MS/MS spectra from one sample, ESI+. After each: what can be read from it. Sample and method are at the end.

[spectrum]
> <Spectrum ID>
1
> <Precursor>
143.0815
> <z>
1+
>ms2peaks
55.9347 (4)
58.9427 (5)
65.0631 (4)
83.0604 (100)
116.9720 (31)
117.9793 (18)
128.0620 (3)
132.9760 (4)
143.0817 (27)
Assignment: The ion is C6H11N2O2+. (p = 1.00).

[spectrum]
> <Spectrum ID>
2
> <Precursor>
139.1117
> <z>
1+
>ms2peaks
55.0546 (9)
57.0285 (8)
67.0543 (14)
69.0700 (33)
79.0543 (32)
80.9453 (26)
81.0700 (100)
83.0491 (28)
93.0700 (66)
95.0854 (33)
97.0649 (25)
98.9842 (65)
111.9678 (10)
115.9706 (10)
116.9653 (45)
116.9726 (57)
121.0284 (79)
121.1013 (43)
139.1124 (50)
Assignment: Assigned ions: 121.1013 C9H13+, 95.0854 C7H11+, 93.0700 C7H9+, 81.0700 C6H9+, 79.0543 C6H7+, 69.0700 C5H9+. The ion is C9H15O+. (p = 0.99).

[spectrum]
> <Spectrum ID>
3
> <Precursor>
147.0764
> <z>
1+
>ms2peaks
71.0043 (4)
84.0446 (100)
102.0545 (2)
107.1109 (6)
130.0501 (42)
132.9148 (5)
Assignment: Glutamine, NC(=O)CCC(N)C(=O)O; C5H10N2O3, [M+H]+. No standard was run. (p = 0.91).
Possible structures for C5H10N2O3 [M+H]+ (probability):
  Glutamine, NC(=O)CCC(N)C(=O)O (0.91)
  something else (0.09)

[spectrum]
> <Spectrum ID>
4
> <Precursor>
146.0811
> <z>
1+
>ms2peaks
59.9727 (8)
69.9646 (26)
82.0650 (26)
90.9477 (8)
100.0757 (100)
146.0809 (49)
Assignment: Peaks explained: 100.0757 C5H10NO+, 82.0650 C5H8N+. Likely formula C6H11NO3 ([M+H]+, ion C6H12NO3+). (p = 0.90).
Possible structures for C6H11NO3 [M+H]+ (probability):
  O=C(O)C1CCC(O)CN1 (0.06)
  CN1CC(O)CC1C(=O)O (0.04)
  O=C(O)C1CC(O)CCN1 (0.03)
  something else (0.87)

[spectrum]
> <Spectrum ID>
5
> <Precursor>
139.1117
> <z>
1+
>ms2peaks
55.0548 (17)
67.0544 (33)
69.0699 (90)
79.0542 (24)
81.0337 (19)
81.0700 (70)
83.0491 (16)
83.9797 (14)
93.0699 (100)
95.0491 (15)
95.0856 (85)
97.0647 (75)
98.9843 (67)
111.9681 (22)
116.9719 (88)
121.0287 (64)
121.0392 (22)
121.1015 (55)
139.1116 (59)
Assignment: Main product ions: 97.0647 C6H9O+, 95.0856 C7H11+, 93.0699 C7H9+, 69.0699 C5H9+. The ion is C9H15O+. (p = 1.00).
Possible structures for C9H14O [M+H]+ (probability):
  Trans,cis-2,6-Nonadienal, CCC=CCCC=CC=O (0.16)
  something else (0.84)

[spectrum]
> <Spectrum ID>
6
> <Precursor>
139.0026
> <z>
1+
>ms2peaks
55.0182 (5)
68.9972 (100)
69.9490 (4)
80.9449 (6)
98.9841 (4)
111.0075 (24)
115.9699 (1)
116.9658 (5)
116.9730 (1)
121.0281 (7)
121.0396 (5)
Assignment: The ion is C6H3O4+. (p = 1.00).
Possible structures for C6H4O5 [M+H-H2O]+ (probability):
  2-hydroxy-6-oxopyran-4-carboxylic acid, O=C(O)c1cc(O)oc(=O)c1 (0.05)
  4-hydroxy-6-oxopyran-3-carboxylic acid, O=C(O)c1coc(=O)cc1O (0.05)
  4-hydroxy-6-oxopyran-2-carboxylic acid, O=C(O)c1cc(O)cc(=O)o1 (0.04)
  something else (0.86)

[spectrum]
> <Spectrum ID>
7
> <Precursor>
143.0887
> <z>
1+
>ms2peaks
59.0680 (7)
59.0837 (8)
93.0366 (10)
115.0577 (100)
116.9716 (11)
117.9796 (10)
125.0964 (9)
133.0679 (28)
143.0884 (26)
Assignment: The ion is C8H15S+. (p = 0.94).

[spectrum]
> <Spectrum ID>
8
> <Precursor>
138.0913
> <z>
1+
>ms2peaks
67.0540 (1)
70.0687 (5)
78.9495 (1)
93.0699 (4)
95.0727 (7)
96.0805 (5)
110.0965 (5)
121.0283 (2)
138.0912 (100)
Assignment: Main product ions: 110.0965 C7H12N+, 96.0805 C6H10N+, 93.0699 C7H9+, 67.0540 C5H7+. The ion is C8H12NO+. (p = 1.00).

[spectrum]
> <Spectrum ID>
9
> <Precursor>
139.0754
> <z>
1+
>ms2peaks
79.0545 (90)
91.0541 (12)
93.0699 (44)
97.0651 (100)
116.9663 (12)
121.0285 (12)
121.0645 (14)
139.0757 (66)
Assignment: Fragment formulas: 97.0651 C6H9O+, 79.0545 C6H7+. Likely formula C8H10O2 ([M+H]+, ion C8H11O2+). (p = 0.75).

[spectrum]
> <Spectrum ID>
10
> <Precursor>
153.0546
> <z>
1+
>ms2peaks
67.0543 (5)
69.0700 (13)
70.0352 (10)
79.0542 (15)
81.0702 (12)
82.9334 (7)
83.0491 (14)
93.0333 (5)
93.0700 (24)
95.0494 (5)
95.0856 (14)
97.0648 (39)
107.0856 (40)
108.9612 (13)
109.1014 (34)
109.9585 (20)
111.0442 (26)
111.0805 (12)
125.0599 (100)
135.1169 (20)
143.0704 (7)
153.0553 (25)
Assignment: Main product ions: 125.0599 C7H9O2+, 97.0648 C6H9O+. The ion is C8H9O3+. (p = 1.00).

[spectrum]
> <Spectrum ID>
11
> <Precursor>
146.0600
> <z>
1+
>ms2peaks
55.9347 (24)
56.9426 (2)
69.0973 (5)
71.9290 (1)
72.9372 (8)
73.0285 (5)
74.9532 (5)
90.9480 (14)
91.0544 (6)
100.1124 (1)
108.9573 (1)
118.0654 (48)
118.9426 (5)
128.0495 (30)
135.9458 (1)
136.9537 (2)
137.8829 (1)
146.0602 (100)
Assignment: The ion is C9H8NO+. (p = 1.00).

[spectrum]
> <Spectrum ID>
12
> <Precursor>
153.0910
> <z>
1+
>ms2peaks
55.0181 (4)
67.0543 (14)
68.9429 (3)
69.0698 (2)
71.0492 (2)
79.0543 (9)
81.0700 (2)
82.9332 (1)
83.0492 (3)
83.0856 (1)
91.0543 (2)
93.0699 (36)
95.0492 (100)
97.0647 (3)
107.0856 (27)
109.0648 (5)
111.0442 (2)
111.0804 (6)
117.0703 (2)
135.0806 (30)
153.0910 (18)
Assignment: The ion is C9H13O2+. (p = 1.00).

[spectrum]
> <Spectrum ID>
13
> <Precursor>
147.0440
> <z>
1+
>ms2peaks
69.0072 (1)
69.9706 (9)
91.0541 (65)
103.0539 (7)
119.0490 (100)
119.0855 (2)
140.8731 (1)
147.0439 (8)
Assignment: Peaks explained: 119.0490 C8H7O+, 91.0541 C7H7+. The ion is C9H7O2+. (p = 1.00).

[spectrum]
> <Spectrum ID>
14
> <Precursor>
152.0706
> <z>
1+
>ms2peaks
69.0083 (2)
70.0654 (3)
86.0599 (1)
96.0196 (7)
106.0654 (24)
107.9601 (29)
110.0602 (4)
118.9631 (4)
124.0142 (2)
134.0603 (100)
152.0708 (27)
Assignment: Likely formula C8H9NO2 ([M+H]+, ion C8H10NO2+). (p = 0.93).

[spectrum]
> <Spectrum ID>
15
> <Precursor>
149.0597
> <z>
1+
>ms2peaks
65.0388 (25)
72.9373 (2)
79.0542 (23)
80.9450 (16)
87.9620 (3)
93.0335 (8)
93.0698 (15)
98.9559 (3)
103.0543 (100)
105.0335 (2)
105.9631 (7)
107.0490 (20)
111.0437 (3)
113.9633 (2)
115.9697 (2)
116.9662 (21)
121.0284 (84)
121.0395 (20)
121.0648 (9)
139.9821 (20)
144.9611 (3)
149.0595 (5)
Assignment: The ion is C9H9O2+. (p = 1.00).

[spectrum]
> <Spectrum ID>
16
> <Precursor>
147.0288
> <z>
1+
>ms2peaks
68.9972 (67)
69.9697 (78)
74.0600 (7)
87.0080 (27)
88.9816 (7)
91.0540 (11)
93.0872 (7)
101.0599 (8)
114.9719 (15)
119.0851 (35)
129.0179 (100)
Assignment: Likely formula C5H6O5 ([M+H]+, ion C5H7O5+). (p = 0.95).
Possible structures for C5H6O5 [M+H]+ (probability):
  Acetonedicarboxylic acid, O=C(O)CC(=O)CC(=O)O (0.46)
  something else (0.54)

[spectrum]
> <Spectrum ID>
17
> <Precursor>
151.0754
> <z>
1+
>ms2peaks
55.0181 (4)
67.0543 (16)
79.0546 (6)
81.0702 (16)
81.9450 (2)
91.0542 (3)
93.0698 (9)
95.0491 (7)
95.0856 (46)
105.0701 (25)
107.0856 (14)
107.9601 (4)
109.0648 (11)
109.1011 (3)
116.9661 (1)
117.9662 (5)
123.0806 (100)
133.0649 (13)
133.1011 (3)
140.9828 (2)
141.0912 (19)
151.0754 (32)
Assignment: Fragment formulas: 123.0806 C8H11O+, 105.0701 C8H9+, 95.0856 C7H11+. The ion is C9H11O2+. (p = 1.00).

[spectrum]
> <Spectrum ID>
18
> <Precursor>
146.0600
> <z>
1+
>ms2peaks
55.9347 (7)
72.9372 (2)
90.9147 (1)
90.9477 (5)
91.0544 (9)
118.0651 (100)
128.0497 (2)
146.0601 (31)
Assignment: Assigned ions: 118.0651 C8H8N+, 91.0544 C7H7+. The ion is C9H8NO+. (p = 1.00).

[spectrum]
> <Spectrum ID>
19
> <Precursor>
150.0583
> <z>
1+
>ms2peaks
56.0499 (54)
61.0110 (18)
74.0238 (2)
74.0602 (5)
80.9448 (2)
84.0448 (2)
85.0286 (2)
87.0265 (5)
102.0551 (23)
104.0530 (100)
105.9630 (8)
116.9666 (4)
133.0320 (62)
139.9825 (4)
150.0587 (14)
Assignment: [M+H]+, C5H11NO2S, CSCCC(N)C(=O)O, Methionine [level 2]. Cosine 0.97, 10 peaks.

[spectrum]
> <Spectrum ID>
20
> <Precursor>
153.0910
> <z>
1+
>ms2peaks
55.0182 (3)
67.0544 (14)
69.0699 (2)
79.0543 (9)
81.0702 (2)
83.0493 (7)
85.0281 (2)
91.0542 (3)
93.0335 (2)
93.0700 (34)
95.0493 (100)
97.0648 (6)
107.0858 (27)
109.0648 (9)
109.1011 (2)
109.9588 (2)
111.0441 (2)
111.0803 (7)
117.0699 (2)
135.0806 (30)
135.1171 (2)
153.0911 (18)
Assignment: Fragments: 135.0806 C9H11O+, 95.0493 C6H7O+, 93.0700 C7H9+. The ion is C9H13O2+. (p = 1.00).

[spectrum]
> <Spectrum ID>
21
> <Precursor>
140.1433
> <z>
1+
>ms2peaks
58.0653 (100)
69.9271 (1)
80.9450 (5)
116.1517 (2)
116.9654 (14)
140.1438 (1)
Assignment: The ion is C9H18N+. (p = 0.98).
Possible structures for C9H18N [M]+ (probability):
  1,1,4-trimethyl-2,3,6,7-tetrahydroazepin-1-ium, CC1=CCC[N+](C)(C)CC1 (0.05)
  1,1,3,5-tetramethyl-3,6-dihydro-2H-pyridin-1-ium, CC1=CC(C)C[N+](C)(C)C1 (0.04)
  CCC1=CCC[N+](C)(C)C1 (in silico) (0.03)
  something else (0.88)

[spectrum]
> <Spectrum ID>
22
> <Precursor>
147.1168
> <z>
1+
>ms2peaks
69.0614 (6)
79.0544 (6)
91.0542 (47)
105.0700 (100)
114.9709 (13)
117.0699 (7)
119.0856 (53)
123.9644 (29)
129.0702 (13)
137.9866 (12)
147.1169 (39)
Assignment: The ion is C11H15+. (p = 1.00).

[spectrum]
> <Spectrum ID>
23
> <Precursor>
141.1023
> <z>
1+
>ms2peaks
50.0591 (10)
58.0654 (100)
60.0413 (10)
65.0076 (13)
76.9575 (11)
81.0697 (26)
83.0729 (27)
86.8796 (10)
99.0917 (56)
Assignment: Peaks explained: 99.0917 C5H11N2+, 81.0697 C6H9+, 58.0654 C3H8N+. The ion is C7H13N2O+. (p = 0.99).

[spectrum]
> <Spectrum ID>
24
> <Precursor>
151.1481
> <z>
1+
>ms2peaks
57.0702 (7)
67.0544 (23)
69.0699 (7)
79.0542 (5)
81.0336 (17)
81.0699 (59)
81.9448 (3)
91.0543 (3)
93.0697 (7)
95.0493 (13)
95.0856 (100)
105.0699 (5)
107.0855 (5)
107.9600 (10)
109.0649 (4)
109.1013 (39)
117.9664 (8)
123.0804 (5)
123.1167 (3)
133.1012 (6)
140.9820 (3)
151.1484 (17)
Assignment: Fragment formulas: 109.1013 C8H13+, 95.0856 C7H11+, 81.0699 C6H9+. The ion is C11H19+. (p = 1.00).

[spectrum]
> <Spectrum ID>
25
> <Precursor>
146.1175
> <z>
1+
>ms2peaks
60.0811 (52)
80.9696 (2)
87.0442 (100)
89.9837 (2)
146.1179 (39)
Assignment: Fragments: 87.0442 C4H7O2+, 60.0811 C3H10N+. The ion is C7H16NO2+. (p = 1.00).
